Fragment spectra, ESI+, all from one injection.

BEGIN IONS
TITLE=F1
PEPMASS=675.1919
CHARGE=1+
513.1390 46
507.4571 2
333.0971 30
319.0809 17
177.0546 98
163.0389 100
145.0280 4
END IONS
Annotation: Ion formula C32H35O16+; adduct and structure open. Confidence 1.00. Eluted at 260 s.
Peak formulas, by exact mass: 513.1390 C26H25O11+; 333.0971 C17H17O7+; 319.0809 C16H15O7+; 177.0546 C10H9O3+; 163.0389 C9H7O3+; 145.0280 C9H5O2+

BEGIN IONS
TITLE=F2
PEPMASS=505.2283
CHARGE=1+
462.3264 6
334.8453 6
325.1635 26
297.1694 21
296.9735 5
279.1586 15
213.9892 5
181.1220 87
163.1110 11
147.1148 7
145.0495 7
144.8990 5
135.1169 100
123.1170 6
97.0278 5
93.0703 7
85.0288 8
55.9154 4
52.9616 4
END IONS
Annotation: Ion formula C23H37O12+; adduct and structure open. Confidence 0.99. Eluted at 281 s.
Peak formulas, by exact mass: 325.1635 C17H25O6+; 297.1694 C16H25O5+; 279.1586 C16H23O4+; 181.1220 C11H17O2+; 163.1110 C11H15O+; 145.0495 C6H9O4+; 135.1169 C10H15+; 123.1170 C9H15+; 97.0278 C5H5O2+; 93.0703 C7H9+; 85.0288 C4H5O2+

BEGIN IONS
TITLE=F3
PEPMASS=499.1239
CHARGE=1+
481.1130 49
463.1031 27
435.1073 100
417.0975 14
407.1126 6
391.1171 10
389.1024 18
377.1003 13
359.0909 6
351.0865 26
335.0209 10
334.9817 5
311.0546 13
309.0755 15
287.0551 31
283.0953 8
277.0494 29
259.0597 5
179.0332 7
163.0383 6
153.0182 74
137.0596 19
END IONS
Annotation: Ion C25H23O11+, likely [M+H]+ of C25H22O11; structure open. Confidence 0.98. Eluted at 282 s.
Possible structures for C25H22O11 [M+H]+ (probability): Silyamandin, COc1cc(C2C(C(=O)O)C=C(C3Oc4cc(O)cc(O)c4C(=O)C3O)C3C(=O)OCC32)ccc1O 13%; none of these 87%
Peak formulas, by exact mass: 481.1130 C25H21O10+ (loss of H2O); 463.1031 C25H19O9+ (loss of 2 H2O); 435.1073 C24H19O8+ (loss of CH2O2 + H2O); 417.0975 C24H17O7+ (loss of CH6O4); 407.1126 C23H19O7+ (loss of C2H4O4); 391.1171 C23H19O6+; 389.1024 C23H17O6+; 377.1003 C22H17O6+; 359.0909 C22H15O5+; 351.0865 C20H15O6+; 311.0546 C17H11O6+; 309.0755 C18H13O5+; 287.0551 C15H11O6+; 283.0953 C17H15O4+; 277.0494 C17H9O4+; 259.0597 C14H11O5+; 179.0332 C9H7O4+; 163.0383 C9H7O3+; 153.0182 C7H5O4+; 137.0596 C8H9O2+

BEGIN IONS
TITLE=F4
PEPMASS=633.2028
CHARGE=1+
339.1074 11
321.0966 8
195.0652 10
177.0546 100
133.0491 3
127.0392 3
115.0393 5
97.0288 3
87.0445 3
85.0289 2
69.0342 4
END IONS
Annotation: Tentative composition C27H37O17+. Confidence 0.76. Eluted at 291 s.
Peak formulas, by exact mass: 339.1074 C16H19O8+; 321.0966 C16H17O7+; 195.0652 C10H11O4+; 177.0546 C10H9O3+; 115.0393 C5H7O3+

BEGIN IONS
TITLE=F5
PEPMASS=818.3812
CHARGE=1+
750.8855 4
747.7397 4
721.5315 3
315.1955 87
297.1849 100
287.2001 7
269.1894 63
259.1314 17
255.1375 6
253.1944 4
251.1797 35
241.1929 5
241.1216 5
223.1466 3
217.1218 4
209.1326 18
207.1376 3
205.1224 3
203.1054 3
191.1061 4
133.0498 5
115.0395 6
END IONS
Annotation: No annotation. Eluted at 294 s.

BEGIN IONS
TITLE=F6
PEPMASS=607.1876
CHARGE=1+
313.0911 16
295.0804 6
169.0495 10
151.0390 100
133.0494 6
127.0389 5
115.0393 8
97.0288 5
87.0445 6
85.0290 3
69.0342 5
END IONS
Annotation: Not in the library, but it fragments like a known compound (O=c1c(OC2OC(CO)C(O)C(OC3OC(CO)C(O)C(O)C3OC3OCC(O)C(O)C3O)C2O)c(-c2ccc(O)c(O)c2)oc2cc(O)cc(O)c12) offset by -152.0110 = -C7H4O4. Formula C25H34O17, [M+H]+. The link is tentative. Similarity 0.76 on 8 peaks. Eluted at 295 s.
Peak formulas, by exact mass: 313.0911 C14H17O8+; 151.0390 C8H7O3+; 127.0389 C6H7O3+; 115.0393 C5H7O3+; 97.0288 C5H5O2+; 87.0445 C4H7O2+; 85.0290 C4H5O2+; 69.0342 C4H5O+

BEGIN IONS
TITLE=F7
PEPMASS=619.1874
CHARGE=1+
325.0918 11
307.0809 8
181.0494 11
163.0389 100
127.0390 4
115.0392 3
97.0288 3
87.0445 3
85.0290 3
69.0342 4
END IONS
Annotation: Ion formula C26H35O17+; adduct and structure open. Confidence 0.99. Eluted at 295 s.
Peak formulas, by exact mass: 325.0918 C15H17O8+; 307.0809 C15H15O7+; 181.0494 C9H9O4+; 163.0389 C9H7O3+; 127.0390 C6H7O3+; 69.0342 C4H5O+

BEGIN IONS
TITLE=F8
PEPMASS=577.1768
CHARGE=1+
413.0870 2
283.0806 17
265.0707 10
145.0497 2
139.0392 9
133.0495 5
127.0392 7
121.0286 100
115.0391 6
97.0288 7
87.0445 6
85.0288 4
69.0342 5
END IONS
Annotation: Ion formula C24H33O16+; adduct and structure open. Confidence 0.96. Eluted at 296 s.
Peak formulas, by exact mass: 283.0806 C13H15O7+; 265.0707 C13H13O6+; 139.0392 C7H7O3+; 133.0495 C5H9O4+; 127.0392 C6H7O3+; 121.0286 C7H5O2+; 115.0391 C5H7O3+; 97.0288 C5H5O2+; 87.0445 C4H7O2+; 85.0288 C4H5O2+; 69.0342 C4H5O+

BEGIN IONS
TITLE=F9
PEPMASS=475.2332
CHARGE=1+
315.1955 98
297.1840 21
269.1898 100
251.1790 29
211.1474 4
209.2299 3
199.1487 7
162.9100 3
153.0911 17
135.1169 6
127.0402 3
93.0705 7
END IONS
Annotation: Ion formula C26H35O8+; adduct and structure open. Confidence 0.90. Eluted at 296 s.
Peak formulas, by exact mass: 315.1955 C20H27O3+; 297.1840 C20H25O2+; 269.1898 C19H25O+; 251.1790 C19H23+; 211.1474 C16H19+; 199.1487 C15H19+; 153.0911 C9H13O2+; 135.1169 C10H15+; 93.0705 C7H9+

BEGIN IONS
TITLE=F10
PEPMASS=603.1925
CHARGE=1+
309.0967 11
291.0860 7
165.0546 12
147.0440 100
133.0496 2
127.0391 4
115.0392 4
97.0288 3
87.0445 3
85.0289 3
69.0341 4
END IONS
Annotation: Tentative composition C26H35O16+. Class: Cinnamic acids and derivatives. Confidence 0.90. Eluted at 299 s.
Peak formulas, by exact mass: 309.0967 C15H17O7+; 291.0860 C15H15O6+; 165.0546 C9H9O3+; 147.0440 C9H7O2+; 127.0391 C6H7O3+; 115.0392 C5H7O3+

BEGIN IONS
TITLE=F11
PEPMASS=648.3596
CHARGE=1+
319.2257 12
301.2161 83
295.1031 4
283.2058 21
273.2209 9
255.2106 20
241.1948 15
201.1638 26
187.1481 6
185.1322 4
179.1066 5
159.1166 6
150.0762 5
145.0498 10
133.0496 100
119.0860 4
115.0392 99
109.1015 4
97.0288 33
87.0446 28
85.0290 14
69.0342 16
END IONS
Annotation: Ion C31H54NO13+, likely [M+NH4]+ of C31H50O13; structure open. Class: Prenol lipids. Confidence 1.00. Eluted at 302 s.
Peak formulas, by exact mass: 319.2257 C20H31O3+; 301.2161 C20H29O2+; 283.2058 C20H27O+; 273.2209 C19H29O+; 255.2106 C19H27+; 241.1948 C18H25+; 201.1638 C15H21+; 187.1481 C14H19+; 179.1066 C11H15O2+; 159.1166 C12H15+; 150.0762 C5H12NO4+; 145.0498 C6H9O4+; 133.0496 C5H9O4+; 119.0860 C9H11+; 115.0392 C5H7O3+; 97.0288 C5H5O2+; 87.0446 C4H7O2+; 85.0290 C4H5O2+; 69.0342 C4H5O+

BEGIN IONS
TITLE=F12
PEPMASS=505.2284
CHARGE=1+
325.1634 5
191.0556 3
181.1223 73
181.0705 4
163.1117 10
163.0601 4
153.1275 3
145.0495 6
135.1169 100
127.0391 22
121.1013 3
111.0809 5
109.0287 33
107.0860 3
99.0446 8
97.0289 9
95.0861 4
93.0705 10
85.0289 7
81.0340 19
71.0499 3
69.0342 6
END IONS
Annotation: Ion formula C23H37O12+; adduct and structure open. Confidence 0.99. Eluted at 304 s.
Peak formulas, by exact mass: 325.1634 C17H25O6+; 181.1223 C11H17O2+; 181.0705 C6H13O6+; 163.1117 C11H15O+; 145.0495 C6H9O4+; 135.1169 C10H15+; 127.0391 C6H7O3+; 111.0809 C7H11O+; 109.0287 C6H5O2+; 99.0446 C5H7O2+; 97.0289 C5H5O2+; 95.0861 C7H11+; 93.0705 C7H9+; 85.0289 C4H5O2+; 81.0340 C5H5O+; 69.0342 C4H5O+

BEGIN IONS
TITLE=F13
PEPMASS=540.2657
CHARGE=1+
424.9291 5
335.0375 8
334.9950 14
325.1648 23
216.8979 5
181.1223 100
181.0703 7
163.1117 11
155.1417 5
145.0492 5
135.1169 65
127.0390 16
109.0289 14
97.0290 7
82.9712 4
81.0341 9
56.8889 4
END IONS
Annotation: Ion C23H42NO13+, likely [M+NH4]+ of C23H38O13; structure open. Confidence 0.97. Eluted at 305 s.
Peak formulas, by exact mass: 181.1223 C11H17O2+; 181.0703 C6H13O6+; 163.1117 C11H15O+; 145.0492 C6H9O4+; 135.1169 C10H15+; 127.0390 C6H7O3+; 109.0289 C6H5O2+; 97.0290 C5H5O2+; 81.0341 C5H5O+

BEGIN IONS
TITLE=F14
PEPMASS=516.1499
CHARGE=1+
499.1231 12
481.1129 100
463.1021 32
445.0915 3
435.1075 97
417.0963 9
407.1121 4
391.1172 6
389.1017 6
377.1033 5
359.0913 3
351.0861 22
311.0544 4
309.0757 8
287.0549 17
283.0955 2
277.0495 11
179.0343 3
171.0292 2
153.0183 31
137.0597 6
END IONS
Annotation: Ion C25H26NO11+, likely [M+NH4]+ of C25H22O11; structure open. Confidence 0.99. Eluted at 340 s.
Possible structures for C25H22O11 [M+NH4]+ (probability): Silyamandin, COc1cc(C2C(C(=O)O)C=C(C3Oc4cc(O)cc(O)c4C(=O)C3O)C3C(=O)OCC32)ccc1O 33%; none of these 67%
Peak formulas, by exact mass: 499.1231 C25H23O11+ (loss of NH3); 481.1129 C25H21O10+ (loss of H2O + NH3); 463.1021 C25H19O9+ (loss of 2 H2O + NH3); 435.1075 C24H19O8+ (loss of CH7NO3); 417.0963 C24H17O7+ (loss of CH9NO4); 407.1121 C23H19O7+; 391.1172 C23H19O6+; 389.1017 C23H17O6+; 377.1033 C22H17O6+; 351.0861 C20H15O6+; 311.0544 C17H11O6+; 309.0757 C18H13O5+; 287.0549 C15H11O6+; 277.0495 C17H9O4+; 153.0183 C7H5O4+; 137.0597 C8H9O2+

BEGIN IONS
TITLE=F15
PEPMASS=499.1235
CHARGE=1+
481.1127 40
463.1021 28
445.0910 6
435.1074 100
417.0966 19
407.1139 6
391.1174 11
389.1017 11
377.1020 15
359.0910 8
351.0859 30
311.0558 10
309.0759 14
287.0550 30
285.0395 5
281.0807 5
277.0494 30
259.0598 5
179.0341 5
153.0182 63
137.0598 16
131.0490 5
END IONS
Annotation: Ion C25H23O11+, likely [M+H]+ of C25H22O11; structure open. Confidence 0.98. Eluted at 341 s.
Possible structures for C25H22O11 [M+H]+ (probability): Silyamandin, COc1cc(C2C(C(=O)O)C=C(C3Oc4cc(O)cc(O)c4C(=O)C3O)C3C(=O)OCC32)ccc1O 20%; none of these 80%
Peak formulas, by exact mass: 481.1127 C25H21O10+ (loss of H2O); 463.1021 C25H19O9+ (loss of 2 H2O); 445.0910 C25H17O8+ (loss of 3 H2O); 435.1074 C24H19O8+ (loss of CH2O2 + H2O); 417.0966 C24H17O7+ (loss of CH6O4); 407.1139 C23H19O7+ (loss of C2H4O4); 391.1174 C23H19O6+; 389.1017 C23H17O6+; 377.1020 C22H17O6+; 359.0910 C22H15O5+; 351.0859 C20H15O6+; 311.0558 C17H11O6+; 309.0759 C18H13O5+; 287.0550 C15H11O6+; 285.0395 C15H9O6+; 281.0807 C17H13O4+; 277.0494 C17H9O4+; 259.0598 C14H11O5+; 179.0341 C9H7O4+; 153.0182 C7H5O4+; 137.0598 C8H9O2+; 131.0490 C9H7O+

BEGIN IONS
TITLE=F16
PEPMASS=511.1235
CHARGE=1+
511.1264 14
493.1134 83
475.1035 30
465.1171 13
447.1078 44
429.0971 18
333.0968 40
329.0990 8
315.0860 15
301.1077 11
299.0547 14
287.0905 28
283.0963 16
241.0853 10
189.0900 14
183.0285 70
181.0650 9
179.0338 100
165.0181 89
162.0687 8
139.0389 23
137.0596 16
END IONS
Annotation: Tentative composition C26H23O11+. Confidence 0.51. Eluted at 347 s.
Peak formulas, by exact mass: 511.1264 C26H23O11+ precursor; 493.1134 C26H21O10+ (loss of H2O); 475.1035 C26H19O9+ (loss of 2 H2O); 465.1171 C25H21O9+ (loss of CH2O2); 447.1078 C25H19O8+ (loss of CH2O2 + H2O); 429.0971 C25H17O7+ (loss of CH6O4); 333.0968 C17H17O7+; 315.0860 C17H15O6+; 301.1077 C17H17O5+; 299.0547 C16H11O6+; 287.0905 C16H15O5+; 283.0963 C17H15O4+; 241.0853 C15H13O3+; 183.0285 C8H7O5+; 181.0650 C13H9O+; 179.0338 C9H7O4+; 165.0181 C8H5O4+; 139.0389 C7H7O3+; 137.0596 C8H9O2+

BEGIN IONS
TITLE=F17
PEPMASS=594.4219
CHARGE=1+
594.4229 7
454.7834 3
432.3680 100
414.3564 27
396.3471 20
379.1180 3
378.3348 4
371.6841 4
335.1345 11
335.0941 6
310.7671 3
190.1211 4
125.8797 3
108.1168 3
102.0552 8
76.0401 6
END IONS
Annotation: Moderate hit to 2-[[3,21-dihydroxy-20-[3,4,5-trihydroxy-6-(hydroxymethyl)oxan-2-yl]oxydocosan-2-yl]amino]acetic acid, C(CCCCCCCCCCCC(O)C(C)NCC(=O)O)CCCCC(OC1OC(CO)C(O)C(O)C1O)C(C)O; C30H59NO10 as [M+H]+. The formula is firmer than the structure. Chain isomers are possible. Class: Lipids and lipid-like molecules > Fatty Acyls. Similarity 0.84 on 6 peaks. Eluted at 362 s.
Peak formulas, by exact mass: 594.4229 C30H60NO10+ precursor; 432.3680 C24H50NO5+; 414.3564 C24H48NO4+; 396.3471 C24H46NO3+; 102.0552 C4H8NO2+; 76.0401 C2H6NO2+

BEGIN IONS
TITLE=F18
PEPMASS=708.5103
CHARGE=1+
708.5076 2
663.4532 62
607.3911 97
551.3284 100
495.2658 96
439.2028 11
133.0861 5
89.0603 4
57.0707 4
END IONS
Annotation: No confident match or formula. Eluted at 490 s.

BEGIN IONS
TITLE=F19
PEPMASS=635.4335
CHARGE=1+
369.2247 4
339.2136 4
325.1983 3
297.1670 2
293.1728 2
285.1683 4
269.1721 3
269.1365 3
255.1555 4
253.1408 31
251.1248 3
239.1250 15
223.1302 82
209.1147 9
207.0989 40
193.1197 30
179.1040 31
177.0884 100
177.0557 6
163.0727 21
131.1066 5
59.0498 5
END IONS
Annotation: Unknown. Eluted at 491 s.

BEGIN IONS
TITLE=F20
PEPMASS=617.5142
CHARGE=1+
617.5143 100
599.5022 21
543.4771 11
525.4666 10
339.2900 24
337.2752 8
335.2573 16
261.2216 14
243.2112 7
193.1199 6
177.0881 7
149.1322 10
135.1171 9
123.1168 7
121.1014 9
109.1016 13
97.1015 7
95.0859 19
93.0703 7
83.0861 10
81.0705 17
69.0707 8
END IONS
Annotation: Tentative composition C39H69O5+. Confidence 0.70. Eluted at 498 s.
Peak formulas, by exact mass: 617.5143 C39H69O5+ precursor; 599.5022 C39H67O4+ (loss of H2O); 543.4771 C36H63O3+ (loss of C3H6O2); 525.4666 C36H61O2+ (loss of C3H8O3); 339.2900 C21H39O3+; 337.2752 C21H37O3+; 335.2573 C21H35O3+; 261.2216 C18H29O+; 243.2112 C18H27+; 149.1322 C11H17+; 135.1171 C10H15+; 123.1168 C9H15+; 121.1014 C9H13+; 109.1016 C8H13+; 97.1015 C7H13+; 95.0859 C7H11+; 93.0703 C7H9+; 83.0861 C6H11+; 81.0705 C6H9+; 69.0707 C5H9+

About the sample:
Organism or sample type: Silybum marianum
Acquired on: Orbitrap Fusion
Study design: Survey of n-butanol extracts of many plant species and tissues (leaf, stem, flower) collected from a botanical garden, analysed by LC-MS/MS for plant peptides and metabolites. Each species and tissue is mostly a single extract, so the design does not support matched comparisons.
Sample: material: flower; setting: botanical garden, adult live plants
Data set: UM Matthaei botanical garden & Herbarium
Tags: Plant peptides
